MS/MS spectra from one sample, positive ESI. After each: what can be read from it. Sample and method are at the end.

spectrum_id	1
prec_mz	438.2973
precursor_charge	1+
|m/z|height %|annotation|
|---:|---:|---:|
|266.284|100|C18H36N+|
|284.295|40|C18H38NO+|
|364.261|12|C18H39NO4P+|
|420.287|18|C21H43NO5P+|
|438.297|21|C21H45NO6P+ precursor|
Annotation: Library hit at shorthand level: LPE O-16:1 | C21H44NO6P | [M+H]+. Double-bond position and branching are not determined. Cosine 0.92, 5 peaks. Observed at 22.4 min.

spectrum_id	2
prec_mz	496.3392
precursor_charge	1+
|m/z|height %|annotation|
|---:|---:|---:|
|104.107|42|C5H14NO+|
|184.073|100|C5H15NO4P+|
|478.330|11|C24H49NO6P+|
|496.340|24|C24H51NO7P+ precursor|
Annotation: lysophosphatidylcholine; LPC 16:0; C24H50NO7P; [M+H]+. Observed at 18.6 min.

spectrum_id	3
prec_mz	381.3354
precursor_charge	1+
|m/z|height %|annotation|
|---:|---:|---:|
|95.085|13|C7H11+|
|97.101|11|C7H13+|
|109.101|51|C8H13+|
|111.080|9|C7H11O+|
|111.117|11|C8H15+|
|121.101|7|C9H13+|
|123.117|30|C9H15+|
|125.132|5|C9H17+|
|127.112|4|C8H15O+|
|128.953|5||
|135.117|6|C10H15+|
|137.096|8|C9H13O+|
|137.132|16|C10H17+|
|139.112|7|C9H15O+|
|149.132|12|C11H17+|
|151.148|30|C11H19+|
|163.148|13|C12H19+|
|165.164|7|C12H21+|
|177.164|8|C13H21+|
|179.142|5|C12H19O+|
|191.179|19|C14H23+|
|203.178|4||
|205.195|7|C15H25+|
|221.190|6|C15H25O+|
|233.226|4|C17H29+|
|340.881|5||
|345.314|19|C24H41O+|
|363.326|100|C24H43O2+|
Annotation: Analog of FA 22:1; mass difference +42.0106, +C2H2O. (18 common, 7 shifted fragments) So [M+H]+ of C24H44O3. Treat the relationship as a lead only. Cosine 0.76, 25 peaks. Observed at 20.3 min.

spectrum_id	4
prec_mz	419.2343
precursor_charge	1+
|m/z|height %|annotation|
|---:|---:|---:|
|123.080|7|C8H11O+|
|125.000|7|C2H6O4P+|
|163.015|16|C5H8O4P+|
|181.026|4||
|251.047|31|C12H12O4P+|
|307.109|100|C16H20O4P+|
|363.171|84|C20H28O4P+|
Annotation: Ion C24H36O4P+, likely [M+H]+ of C24H35O4P; structure open. Observed at 19.2 min.
Chance of each structure for C24H35O4P [M+H]+: CC(C)(C)c1ccc(OP(=O)(O)Oc2ccccc2C(C)(C)C)c(C(C)(C)C)c1, p=0.13; CC(C)(C)c1ccc(OP(=O)(O)Oc2ccc(C(C)(C)C)cc2C(C)(C)C)cc1 (in silico), p=0.05; not listed, p=0.82

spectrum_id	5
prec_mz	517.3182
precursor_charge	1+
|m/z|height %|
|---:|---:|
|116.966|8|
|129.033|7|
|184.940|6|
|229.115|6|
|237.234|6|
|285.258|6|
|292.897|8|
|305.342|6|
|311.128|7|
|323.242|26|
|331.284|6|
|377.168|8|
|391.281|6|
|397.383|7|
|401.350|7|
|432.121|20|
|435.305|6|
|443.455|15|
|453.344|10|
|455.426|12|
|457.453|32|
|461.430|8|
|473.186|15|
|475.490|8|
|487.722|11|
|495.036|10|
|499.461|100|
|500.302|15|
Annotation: Not annotated. Observed at 27.0 min.

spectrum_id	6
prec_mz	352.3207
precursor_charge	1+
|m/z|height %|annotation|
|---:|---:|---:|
|95.085|29|C7H11+|
|97.101|6|C7H13+|
|109.101|29|C8H13+|
|121.101|5|C9H13+|
|123.117|21|C9H15+|
|127.112|6|C8H15O+|
|135.117|6|C10H15+|
|137.132|11|C10H17+|
|141.127|6|C9H17O+|
|151.148|7|C11H19+|
|161.133|4|C12H17+|
|163.148|4|C12H19+|
|195.174|4|C13H23O+|
|209.190|6|C14H25O+|
|299.274|6|C22H35+|
|307.300|9|C21H39O+|
|317.284|22|C22H37O+|
|335.294|100|C22H39O2+|
|352.321|13|C22H42NO2+ precursor|
Annotation: Composition C22H42NO2+; not identified further. Observed at 21.0 min.

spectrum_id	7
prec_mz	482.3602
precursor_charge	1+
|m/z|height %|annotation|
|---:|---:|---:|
|104.107|100|C5H14NO+|
|125.000|5|C2H6O4P+|
|181.026|4|C5H10O5P+|
|184.073|25|C5H15NO4P+|
|240.100|5|C8H19NO5P+|
|482.358|66|C24H53NO6P+ precursor|
Annotation: LPC O-16:0, C24H52NO6P, [M+H]+ (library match). Observed at 21.0 min.

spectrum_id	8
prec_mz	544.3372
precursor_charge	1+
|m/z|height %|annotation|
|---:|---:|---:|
|146.982|100|C2H5NaO4P+|
|339.289|64|C21H39O3+|
|361.272|4|C21H38NaO3+|
|485.264|87|C23H43NaO7P+|
|544.338|17|C26H52NNaO7P+ precursor|
Annotation: Ion C26H52NNaO7P+, likely [M+Na]+ of C26H52NO7P; structure open. Observed at 18.6 min.

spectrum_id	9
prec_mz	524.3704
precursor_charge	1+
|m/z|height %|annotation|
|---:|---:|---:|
|104.107|48|C5H14NO+|
|184.073|100|C5H15NO4P+|
|506.360|12|C26H53NO6P+|
|524.371|27|C26H55NO7P+ precursor|
Annotation: Lipid: LPC 18:0 (C26H54NO7P, [M+H]+). Observed at 23.6 min.

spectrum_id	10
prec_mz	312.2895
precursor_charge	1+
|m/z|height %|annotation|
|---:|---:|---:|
|149.060|5||
|284.294|100|C18H38NO+|
|312.290|36|C19H38NO2+ precursor|
Annotation: Ion C19H38NO2+, likely [M+H]+ of C19H37NO2; structure open. Observed at 17.3 min.
Chance of each structure for C19H37NO2 [M+H]+: N-formyloctadecanamide, CCCCCCCCCCCCCCCCCC(=O)NC=O, p=0.22; not listed, p=0.78

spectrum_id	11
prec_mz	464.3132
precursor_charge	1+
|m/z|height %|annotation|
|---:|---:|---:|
|292.300|100|C20H38N+|
|310.310|47|C20H40NO+|
|390.277|15|C20H41NO4P+|
|446.303|24|C23H45NO5P+|
|464.313|27|C23H47NO6P+ precursor|
Annotation: [M+H]+ of LPE O-18:2, C23H46NO6P. Observed at 22.2 min.

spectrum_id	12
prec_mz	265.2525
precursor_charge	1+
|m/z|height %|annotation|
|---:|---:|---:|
|93.070|6|C7H9+|
|95.085|32|C7H11+|
|97.065|7|C6H9O+|
|97.101|24|C7H13+|
|107.085|8|C8H11+|
|109.101|23|C8H13+|
|111.080|9|C7H11O+|
|111.117|12|C8H15+|
|113.096|2|C7H13O+|
|121.101|27|C9H13+|
|123.117|11|C9H15+|
|125.096|5|C8H13O+|
|125.133|3|C9H17+|
|135.117|27|C10H15+|
|137.132|6|C10H17+|
|139.111|5|C9H15O+|
|149.132|17|C11H17+|
|151.148|4|C11H19+|
|153.128|4|C10H17O+|
|163.148|7|C12H19+|
|165.164|6|C12H21+|
|177.164|4|C13H21+|
|191.180|3|C14H23+|
|207.125|2||
|222.977|26||
|223.978|20||
|247.242|32|C18H31+|
|265.252|100|C18H33O+ precursor|
Annotation: Composition C18H33O+; not identified further. Observed at 25.1 min.

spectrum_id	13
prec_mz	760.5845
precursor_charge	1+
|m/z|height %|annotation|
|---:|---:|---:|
|184.031|100||
|281.155|11|C19H21O2+|
|282.037|6|C8H13NO8P+|
|283.080|5||
|431.209|6||
|504.295|6||
|505.161|13||
|743.718|5||
Annotation: Composition C42H83NO8P+; not identified further. Observed at 26.4 min.

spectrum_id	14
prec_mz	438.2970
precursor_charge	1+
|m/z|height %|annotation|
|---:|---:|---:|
|266.284|100|C18H36N+|
|284.295|38|C18H38NO+|
|364.261|12|C18H39NO4P+|
|420.287|19|C21H43NO5P+|
|438.298|20|C21H45NO6P+ precursor|
Annotation: LPE O-16:1, C21H44NO6P, [M+H]+ (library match). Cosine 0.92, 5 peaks. Observed at 21.3 min.

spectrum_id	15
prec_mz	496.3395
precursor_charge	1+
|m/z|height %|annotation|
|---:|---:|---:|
|104.107|46|C5H14NO+|
|184.073|100|C5H15NO4P+|
|478.329|10|C24H49NO6P+|
|496.340|25|C24H51NO7P+ precursor|
Annotation: lysophosphatidylcholine; LPC 16:0; C24H50NO7P; [M+H]+. Observed at 19.6 min.

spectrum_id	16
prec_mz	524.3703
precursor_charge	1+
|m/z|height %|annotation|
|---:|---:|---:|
|104.107|42|C5H14NO+|
|184.073|100|C5H15NO4P+|
|506.360|11|C26H53NO6P+|
|524.371|25|C26H55NO7P+ precursor|
Annotation: LPC 18:0, C26H54NO7P, [M+H]+; lysophosphatidylcholine by its class-specific fragments. Observed at 24.7 min.

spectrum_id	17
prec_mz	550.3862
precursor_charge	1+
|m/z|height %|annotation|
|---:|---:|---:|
|104.107|46|C5H14NO+|
|184.073|100|C5H15NO4P+|
|532.376|11|C28H55NO6P+|
|550.386|23|C28H57NO7P+ precursor|
Annotation: LPC 20:1, C28H56NO7P, [M+H]+; lysophosphatidylcholine by its class-specific fragments. Double-bond position and branching are not determined. Observed at 24.4 min.

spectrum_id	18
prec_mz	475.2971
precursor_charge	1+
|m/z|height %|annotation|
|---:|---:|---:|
|251.046|39|C12H12O4P+|
|298.015|4||
|307.109|100|C16H20O4P+|
|363.172|96|C20H28O4P+|
|376.260|9||
Annotation: Ion C28H44O4P+, likely [M+H]+ of C28H43O4P; structure open. Observed at 18.7 min.
Chance of each structure for C28H43O4P [M+H]+: bis(2,4-ditert-butylphenyl) hydrogen phosphate, CC(C)(C)c1ccc(OP(=O)(O)Oc2ccc(C(C)(C)C)cc2C(C)(C)C)c(C(C)(C)C)c1, p=0.35; not listed, p=0.65

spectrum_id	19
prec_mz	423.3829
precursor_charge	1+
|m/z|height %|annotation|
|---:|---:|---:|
|95.085|25|C7H11+|
|97.101|18|C7H13+|
|109.101|69|C8H13+|
|111.080|14|C7H11O+|
|111.117|16|C8H15+|
|121.101|11|C9H13+|
|123.117|46|C9H15+|
|125.134|5||
|135.117|10|C10H15+|
|137.096|12|C9H13O+|
|137.132|26|C10H17+|
|139.112|13|C9H15O+|
|149.133|13|C11H17+|
|151.111|5|C10H15O+|
|151.148|43|C11H19+|
|155.107|8|C9H15O2+|
|163.148|17|C12H19+|
|165.164|9|C12H21+|
|167.143|6|C11H19O+|
|177.164|12|C13H21+|
|179.142|8|C12H19O+|
|191.180|15|C14H23+|
|193.196|5|C14H25+|
|205.196|7|C15H25+|
|233.227|5|C17H29+|
|277.251|5|C19H33O+|
|387.363|19|C27H47O+|
|405.372|100|C27H49O2+|
Annotation: Composition C27H51O3+; not identified further. Observed at 25.3 min.

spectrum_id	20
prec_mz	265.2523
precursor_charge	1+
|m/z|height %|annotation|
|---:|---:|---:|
|95.085|3|C7H11+|
|97.065|1|C6H9O+|
|97.101|5|C7H13+|
|109.101|4|C8H13+|
|111.081|2|C7H11O+|
|111.117|4|C8H15+|
|121.101|2|C9H13+|
|123.117|5|C9H15+|
|125.096|2|C8H13O+|
|125.132|2|C9H17+|
|135.117|3|C10H15+|
|137.132|3|C10H17+|
|139.111|2|C9H15O+|
|149.133|3|C11H17+|
|151.148|2|C11H19+|
|153.127|2|C10H17O+|
|163.148|4|C12H19+|
|167.143|2|C11H19O+|
|177.164|4|C13H21+|
|181.158|1|C12H21O+|
|191.180|3|C14H23+|
|195.175|1|C13H23O+|
|206.140|1||
|206.977|1||
|222.977|13||
|223.978|10||
|247.242|15|C18H31+|
|265.252|100|C18H33O+ precursor|
Annotation: Composition C18H33O+; not identified further. Observed at 23.4 min.

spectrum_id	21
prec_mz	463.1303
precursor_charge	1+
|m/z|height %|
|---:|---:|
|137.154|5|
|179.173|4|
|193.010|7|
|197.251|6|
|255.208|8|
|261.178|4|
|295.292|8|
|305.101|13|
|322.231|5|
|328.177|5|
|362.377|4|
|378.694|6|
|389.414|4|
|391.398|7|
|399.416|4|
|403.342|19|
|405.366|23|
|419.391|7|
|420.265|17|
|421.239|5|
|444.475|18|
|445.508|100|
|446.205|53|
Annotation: No confident match or formula. Observed at 20.4 min.

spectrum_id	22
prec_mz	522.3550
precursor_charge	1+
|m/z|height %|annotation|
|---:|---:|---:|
|104.107|32|C5H14NO+|
|184.073|100|C5H15NO4P+|
|504.345|8|C26H51NO6P+|
|522.355|16|C26H53NO7P+ precursor|
Annotation: Level 3: LPC 18:1 | C26H52NO7P | [M+H]+. Observed at 20.5 min.

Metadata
Sample origin: Homo sapiens
Mass spectrometer: LTQ Orbitrap Velos
Method: lipidomics, positive mode
Treatment: MERS-CoV delta4b mutant infection
Material: Calu-3 2B4 cells
Time: 0 hours
Project: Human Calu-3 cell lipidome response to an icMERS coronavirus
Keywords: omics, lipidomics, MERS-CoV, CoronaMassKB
